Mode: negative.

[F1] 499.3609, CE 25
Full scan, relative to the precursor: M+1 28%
125.0955=99.1 C8H13O-;183.1341=11.7;187.0956=40.9 C9H15O4-;
243.1219=30.1 C12H19O5-;255.2307=100.0 C16H31O2-;261.1320=41.3 C12H21O6-;
499.3600=33.0 C28H51O7- precursor
Annotation: Ion formula C28H51O7-; adduct and structure open. Class: Glycerolipids. Estimated probability 1.00. tR 10.1 min.

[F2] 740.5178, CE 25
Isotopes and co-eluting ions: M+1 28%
96.8753=8.4;110.9314=9.0;148.1472=8.1;
277.2156=100.0 C18H29O2-;279.2311=15.5 C18H31O2-;283.2621=37.1 C18H35O2-;
305.2490=9.0;480.3060=10.5 C23H47NO7P-;576.9307=8.9;
740.5205=22.6 C41H75NO8P- precursor
Annotation: Likely formula C41H76NO8P ([M-H]-, ion C41H75NO8P-). Class: Glycerophospholipids. Estimated probability 0.94. tR 10.1 min.

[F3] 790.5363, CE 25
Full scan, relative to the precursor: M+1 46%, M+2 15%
78.9573=2.2;140.0099=6.9 C2H7NO4P-;196.0364=4.9 C5H11NO5P-;
229.1941=6.7 C17H25-;283.2352=14.3;283.2676=64.1;
327.2306=100.0 C22H31O2-;462.2943=1.8;480.3076=15.6 C30H42NO4-;
790.5354=38.7 C45H77NO8P- precursor
Annotation: Likely formula C45H78NO8P ([M-H]-, ion C45H77NO8P-). Class: Glycerophospholipids. Estimated probability 1.00. tR 10.1 min.

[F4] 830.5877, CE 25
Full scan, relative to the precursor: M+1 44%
88.9570=1.4;109.1504=1.4;129.0463=1.8;
281.2105=3.3;281.2466=100.0 C18H33O2-;488.3134=2.0;
506.3228=4.1 C25H49NO7P-;686.0888=1.7;770.5675=33.3
Annotation: PC 18:1_18:1, C44H84NO8P, [M+HCOO]-; phosphatidylcholine by its class-specific fragments. tR 10.1 min.

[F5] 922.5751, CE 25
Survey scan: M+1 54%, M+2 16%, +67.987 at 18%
112.9838=100.0 C2H2NaO4-;168.0450=1.2;188.9191=1.2;
253.7880=1.1;265.3193=1.2;303.2308=2.2;
499.1474=1.3;794.5560=1.8
Annotation: Ion formula C48H86NNaO12P-; adduct and structure open. This ion alone may not settle the call. Estimated probability 0.95. tR 10.2 min.

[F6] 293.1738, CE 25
193.1570=6.2;220.1444=13.3 C14H20O2-•;221.1306=5.0;
221.1528=66.2 C14H21O2- loss of C3H4O2;236.1035=100.0 C13H16O4-•;249.1823=3.9;
293.1742=32.5 C17H25O4- precursor
Annotation: Ion formula C17H25O4-; adduct and structure open. Estimated probability 1.00. tR 10.2 min.

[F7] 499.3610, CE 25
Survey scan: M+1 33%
110.9317=9.2;125.0953=93.1 C8H13O-;187.0958=48.3 C9H15O4-;
243.1213=38.6 C12H19O5-;255.2310=100.0 C16H31O2-;261.1321=36.2 C12H21O6-;
266.2600=10.5;468.9254=9.1;499.3603=33.8 C28H51O7- precursor
Annotation: Ion formula C28H51O7-; adduct and structure open. Class: Glycerolipids. Estimated probability 1.00. tR 10.2 min.

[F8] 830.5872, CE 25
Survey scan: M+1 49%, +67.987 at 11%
168.0410=2.2;224.0672=1.0;255.2321=4.1;
279.2303=1.7;281.2466=100.0 C18H33O2-;307.2623=9.8 C20H35O2-;
488.3105=1.2;506.3213=4.6 C25H49NO7P-;770.5663=38.4 C43H81NO8P- loss of C2H4O2
Annotation: phosphatidylcholine; PC 18:1_18:1; C44H84NO8P; [M+HCOO]-. tR 10.2 min.

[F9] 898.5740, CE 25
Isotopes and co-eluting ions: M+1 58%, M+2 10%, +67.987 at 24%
88.9861=2.4;89.0226=3.4;112.9838=100.0 C2H2NaO4-;
279.7044=1.8;281.2461=2.8;283.2632=3.6;
303.2312=8.9 C20H31O2-;766.5291=3.1;770.5635=2.1;
898.5739=3.0 C46H86NNaO12P- precursor
Annotation: Ion formula C46H86NNaO12P-; adduct and structure open. This ion alone may not settle the call. Estimated probability 0.97. tR 10.3 min.

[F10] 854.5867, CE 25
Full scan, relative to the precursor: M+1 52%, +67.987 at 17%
110.9447=1.2;168.0416=3.3;224.0656=1.4;
259.2411=5.8 C19H31-;283.2622=34.0 C18H35O2-;303.2308=100.0 C20H31O2-;
508.3384=7.6 C25H51NO7P-;604.7930=1.1;794.5659=48.4 C45H81NO8P- loss of C2H4O2
Annotation: Level 3: PC 18:0_20:4 | C46H84NO8P | [M+HCOO]-. tR 10.3 min.

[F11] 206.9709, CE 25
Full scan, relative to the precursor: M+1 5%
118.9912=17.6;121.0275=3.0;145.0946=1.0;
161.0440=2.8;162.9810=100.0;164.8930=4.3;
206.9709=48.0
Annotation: Unassigned. tR 10.4 min.

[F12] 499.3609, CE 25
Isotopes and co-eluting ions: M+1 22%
110.9312=7.7;125.0953=87.0 C8H13O-;187.0954=48.5 C9H15O4-;
243.1218=35.5 C12H19O5-;255.2312=100.0 C16H31O2-;261.1323=50.4 C12H21O6-;
269.2093=8.9 C16H29O3-;285.7826=8.0;290.2710=7.4;
499.3636=36.9 C28H51O7- precursor
Annotation: Ion formula C28H51O7-; adduct and structure open. Class: Glycerolipids. Estimated probability 1.00. tR 10.4 min.

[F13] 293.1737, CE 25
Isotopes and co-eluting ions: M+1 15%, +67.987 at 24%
212.8809=4.2;220.1454=16.1 C14H20O2-•;221.1527=63.6 C14H21O2- loss of C3H4O2;
226.7570=7.2;226.7818=11.4;236.1035=100.0 C13H16O4-•;
260.7104=3.2;293.1748=29.6 C17H25O4- precursor
Annotation: Ion formula C17H25O4-; adduct and structure open. Estimated probability 1.00. tR 10.4 min.

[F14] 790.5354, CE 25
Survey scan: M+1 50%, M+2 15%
94.0120=8.0;100.9076=8.5;109.8932=8.7;
144.8905=9.4;156.1375=7.5 C9H18NO-;168.8248=8.5;
283.2670=62.7;327.2305=100.0 C22H31O2-;480.3040=10.3;
790.5348=33.6 C45H77NO8P- precursor
Annotation: Likely formula C45H78NO8P ([M-H]-, ion C45H77NO8P-). Class: Glycerophospholipids. Estimated probability 0.95. tR 10.4 min.

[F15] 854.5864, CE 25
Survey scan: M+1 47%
168.0412=2.9;205.1931=1.3;224.0675=1.9;
259.2404=6.0 C19H31-;283.2620=35.9 C18H35O2-;303.2305=100.0 C20H31O2-;
508.3375=9.2 C25H51NO7P-;794.5650=47.3 C45H81NO8P- loss of C2H4O2;822.2966=1.1;
848.6016=1.2
Annotation: Lipid: PC 18:0_20:4 (C46H84NO8P, [M+HCOO]-). tR 10.4 min.

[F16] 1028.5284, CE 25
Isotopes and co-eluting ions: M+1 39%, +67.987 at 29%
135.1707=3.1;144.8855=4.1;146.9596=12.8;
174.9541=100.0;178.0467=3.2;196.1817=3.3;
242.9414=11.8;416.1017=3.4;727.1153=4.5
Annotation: No annotation. tR 10.4 min.

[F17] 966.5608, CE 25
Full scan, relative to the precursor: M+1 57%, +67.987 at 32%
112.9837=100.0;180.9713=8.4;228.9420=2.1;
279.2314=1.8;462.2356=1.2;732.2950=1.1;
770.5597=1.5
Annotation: No confident match or formula. tR 10.4 min.

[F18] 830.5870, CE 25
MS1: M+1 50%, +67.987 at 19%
168.0413=2.8;224.0674=2.1;279.2310=100.0 C18H31O2-;
281.2477=1.2;283.2261=1.1;283.2623=31.6 C18H35O2-;
490.3232=1.2;508.3357=5.6 C25H51NO7P-;770.5664=47.7 C43H81NO8P- loss of C2H4O2
Annotation: phosphatidylcholine; PC 18:0_18:2; C44H84NO8P; [M+HCOO]-. tR 10.5 min.

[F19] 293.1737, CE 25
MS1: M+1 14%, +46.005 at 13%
86.0924=3.8;110.9358=5.4;186.8156=4.1;
193.1579=4.6 C13H21O-;198.9594=5.3;220.1453=14.3 C14H20O2-•;
221.1530=73.0 C14H21O2- loss of C3H4O2;236.1034=100.0 C13H16O4-•;281.1292=4.1;
293.1751=30.7 C17H25O4- precursor
Annotation: Ion formula C17H25O4-; adduct and structure open. Estimated probability 1.00. tR 10.5 min.

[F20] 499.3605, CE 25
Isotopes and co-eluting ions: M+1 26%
125.0954=92.4 C8H13O-;126.9036=16.8;183.1463=8.6;
187.0954=49.6 C9H15O4-;209.8557=10.1;243.1221=43.4 C12H19O5-;
255.2317=100.0 C16H31O2-;261.1323=54.9 C12H21O6-;409.7128=10.5;
499.3605=62.5 C28H51O7- precursor
Annotation: Ion formula C28H51O7-; adduct and structure open. Class: Glycerolipids. Estimated probability 1.00. tR 10.5 min.

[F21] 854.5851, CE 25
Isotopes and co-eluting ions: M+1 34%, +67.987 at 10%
126.9032=14.5;204.8506=4.8;259.2407=6.3 C19H31-;
283.2617=38.5 C18H35O2-;288.0213=5.2;303.2307=100.0 C20H31O2-;
399.3984=5.0;508.3377=9.5 C25H51NO7P-;792.4034=5.0;
794.5668=45.2 C45H81NO8P- loss of C2H4O2
Annotation: Fragments are those of a phosphatidylcholine. Mass fits PC 18:0_20:4, C46H84NO8P, as [M+HCOO]-. Double-bond positions are not determined. tR 10.5 min.

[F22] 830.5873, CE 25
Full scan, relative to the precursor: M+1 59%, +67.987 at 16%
224.0670=1.5;279.2309=100.0 C18H31O2-;281.2458=6.9 C18H33O2-;
283.2622=33.1 C18H35O2-;307.2634=2.2;486.2920=1.4;
508.3332=6.2;670.2534=1.4;770.4049=2.0;
770.5661=50.8 C43H81NO8P- loss of C2H4O2
Annotation: Lipid: PC 18:0_18:2 (C44H84NO8P, [M+HCOO]-). tR 10.6 min.

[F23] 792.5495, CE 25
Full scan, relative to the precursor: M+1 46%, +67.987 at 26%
168.0435=13.2;241.2153=11.5;255.2310=74.2 C16H31O2-;
269.2466=47.9;283.2621=56.8 C18H35O2-;303.2300=90.7 C20H31O2-;
309.2778=31.5 C20H37O2-;329.2464=100.0 C22H33O2-;732.5517=64.6;
792.5539=54.5 C45H79NO8P- precursor
Annotation: [M-H]- of C45H80NO8P. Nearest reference: PE 40:5; the fit is partial. Sum composition; the individual chains are not resolved. Class: phosphatidylethanolamine. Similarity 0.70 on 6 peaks. tR 10.6 min.

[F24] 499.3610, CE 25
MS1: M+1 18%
125.0954=95.7 C8H13O-;144.8938=9.4;158.9770=11.7;
187.0956=49.3 C9H15O4-;222.9277=9.3;243.1216=39.1 C12H19O5-;
255.2317=100.0 C16H31O2-;261.1320=50.3 C12H21O6-;294.8854=9.9;
499.3599=35.8 C28H51O7- precursor
Annotation: Ion formula C28H51O7-; adduct and structure open. Class: Glycerolipids. Estimated probability 1.00. tR 10.6 min.

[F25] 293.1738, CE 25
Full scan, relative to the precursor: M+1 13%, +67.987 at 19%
89.0223=4.4;133.0819=3.5;157.0104=4.5;
172.0863=3.2;193.1577=5.1 C13H21O-;220.1446=18.6 C14H20O2-•;
221.1529=74.2 C14H21O2- loss of C3H4O2;236.1034=100.0 C13H16O4-•;237.1065=3.2;
293.1750=32.8 C17H25O4- precursor
Annotation: Ion formula C17H25O4-; adduct and structure open. Estimated probability 1.00. tR 10.7 min.

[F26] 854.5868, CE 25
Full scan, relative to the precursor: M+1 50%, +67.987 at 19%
115.0980=5.7;218.0051=5.5 C3H9NO8P-;283.2623=33.9 C18H35O2-;
303.2306=100.0 C20H31O2-;346.1329=6.2;508.3383=7.0 C25H51NO7P-;
671.0702=6.0;765.5363=6.5 C44H78O8P- loss of C3H7NO2;794.5695=42.2
Annotation: [M+HCOO]- of PC 38:4, C46H84NO8P. Estimated probability 0.95. tR 10.7 min.

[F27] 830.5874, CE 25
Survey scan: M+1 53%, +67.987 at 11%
187.1299=3.4;270.9782=3.0;279.2310=100.0 C18H31O2-;
281.2472=8.1 C18H33O2-;283.2629=28.3 C18H35O2-;288.1911=3.1;
497.1823=4.0;508.3354=6.3 C25H51NO7P-;699.5154=3.3;
770.5674=39.7
Annotation: PC 18:0_18:2, C44H84NO8P, [M+HCOO]-; phosphatidylcholine by its class-specific fragments. tR 10.7 min.

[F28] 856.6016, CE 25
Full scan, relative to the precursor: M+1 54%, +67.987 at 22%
168.0410=2.2;224.0668=1.9;226.9270=1.3;
283.2619=32.4 C18H35O2-;305.2461=100.0 C20H33O2-;333.2773=1.1;
490.3195=1.4;508.3367=6.2 C25H51NO7P-;796.5809=42.6 C45H83NO8P- loss of C2H4O2;
796.7527=1.4
Annotation: [M+HCOO]- of PC 18:0_20:3, C46H86NO8P (rule-based lipid annotation). tR 10.8 min.

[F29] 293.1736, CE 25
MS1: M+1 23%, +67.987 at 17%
89.0227=6.8;220.1441=17.2;221.1528=75.4 C14H21O2- loss of C3H4O2;
236.1033=100.0 C13H16O4-•;293.1746=39.6 C17H25O4- precursor
Annotation: Ion formula C17H25O4-; adduct and structure open. Estimated probability 1.00. tR 10.8 min.

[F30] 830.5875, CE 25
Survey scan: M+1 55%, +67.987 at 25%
157.0933=4.0;168.0450=4.1 C11H6NO-;229.2826=9.7;
279.2310=100.0 C18H31O2-;281.2466=12.5 C18H33O2-;283.2622=31.5 C18H35O2-;
770.5652=44.0 C43H81NO8P- loss of C2H4O2
Annotation: PC 36:2, C44H84NO8P, [M+HCOO]-; phosphatidylcholine by its class-specific fragments. tR 10.8 min.

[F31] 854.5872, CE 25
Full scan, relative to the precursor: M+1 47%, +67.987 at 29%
283.2629=35.4 C18H35O2-;303.2311=100.0 C20H31O2-;502.6575=8.1;
549.4005=10.1 C32H55NO6-•;630.0109=8.4;726.9696=9.2;
794.5645=43.0 C45H81NO8P- loss of C2H4O2
Annotation: Lipid: PC 18:0_20:4 (C46H84NO8P, [M+HCOO]-). tR 10.8 min.

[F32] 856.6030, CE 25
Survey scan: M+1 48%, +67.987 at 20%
109.1285=1.8;168.0423=2.7;189.1784=2.0;
205.8013=2.2;283.2618=29.6 C18H35O2-;305.2464=100.0 C20H33O2-;
508.3383=6.2 C25H51NO7P-;624.0549=2.1;796.5805=42.4 C45H83NO8P- loss of C2H4O2;
829.4431=2.2
Annotation: Lipid: PC 18:0_20:3 (C46H86NO8P, [M+HCOO]-). Chain lengths come from the fragments; sn-positions and double-bond positions are open. tR 10.9 min.

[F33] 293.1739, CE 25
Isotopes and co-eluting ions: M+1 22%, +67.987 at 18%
89.0223=13.4;110.9335=7.0;157.0094=11.0;
220.1445=16.7 C14H20O2-•;221.1527=81.0 C14H21O2- loss of C3H4O2;236.0785=8.7;
236.1035=100.0 C13H16O4-•;274.8763=5.0;293.1749=40.9 C17H25O4- precursor
Annotation: Ion formula C17H25O4-; adduct and structure open. Estimated probability 1.00. tR 10.9 min.

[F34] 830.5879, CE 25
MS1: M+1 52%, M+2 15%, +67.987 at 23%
226.9565=17.2;262.9543=6.7;279.2312=100.0 C18H31O2-;
281.2466=16.6 C18H33O2-;283.2625=32.3 C18H35O2-;626.4129=6.8 C34H61NO7P-;
770.5660=54.4 C43H81NO8P- loss of C2H4O2
Annotation: PC 36:2, C44H84NO8P, [M+HCOO]-; phosphatidylcholine by its class-specific fragments. tR 11.0 min.

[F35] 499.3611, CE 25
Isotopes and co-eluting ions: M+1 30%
125.0954=91.8 C8H13O-;158.9769=18.4;187.0955=54.5 C9H15O4-;
226.9647=18.0;243.1232=42.6;255.2309=100.0 C16H31O2-;
261.1322=53.9 C12H21O6-;294.8850=19.5;499.3598=44.6 C28H51O7- precursor
Annotation: Ion formula C28H51O7-; adduct and structure open. Class: Glycerolipids. Estimated probability 1.00. tR 11.0 min.

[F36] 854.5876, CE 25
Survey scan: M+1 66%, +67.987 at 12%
126.9039=13.3;247.0013=9.4;283.2625=36.8 C18H35O2-;
303.2301=100.0 C20H31O2-;403.2532=9.6;794.5681=44.7
Annotation: phosphatidylcholine; PC 18:0_20:4; C46H84NO8P; [M+HCOO]-. Double-bond positions are not determined. tR 11.0 min.

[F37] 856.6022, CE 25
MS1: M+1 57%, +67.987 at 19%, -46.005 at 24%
177.9567=4.7;193.1678=4.5;255.2317=4.7 C16H31O2-;
283.2624=27.1 C18H35O2-;303.2314=4.5 C20H31O2-;304.2337=5.0;
305.2082=4.1;305.2462=100.0 C20H33O2-;305.2864=6.4;
796.5793=40.3 C45H83NO8P- loss of C2H4O2
Annotation: Lipid: PC 18:0_20:3 (C46H86NO8P, [M+HCOO]-). tR 11.0 min.

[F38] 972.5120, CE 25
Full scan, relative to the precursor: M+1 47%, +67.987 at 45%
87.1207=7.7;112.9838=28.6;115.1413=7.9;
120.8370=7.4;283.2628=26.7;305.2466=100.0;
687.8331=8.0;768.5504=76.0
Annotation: Unassigned. tR 11.0 min.

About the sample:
Organism or sample type: Mus musculus
Acquired on: Thermo Q Exactive Plus Orbitrap
Run details: time: 16 weeks; genotype: LBP overexpression knock-in (LBP KI/KI); method: negative mode, reversed phase C18; material: liver; treatment: high-fat diet; chromatography: Reversed phase; ACQUITY UPLC CSH C18 (100 x 2.1mm,1.7um)
Project: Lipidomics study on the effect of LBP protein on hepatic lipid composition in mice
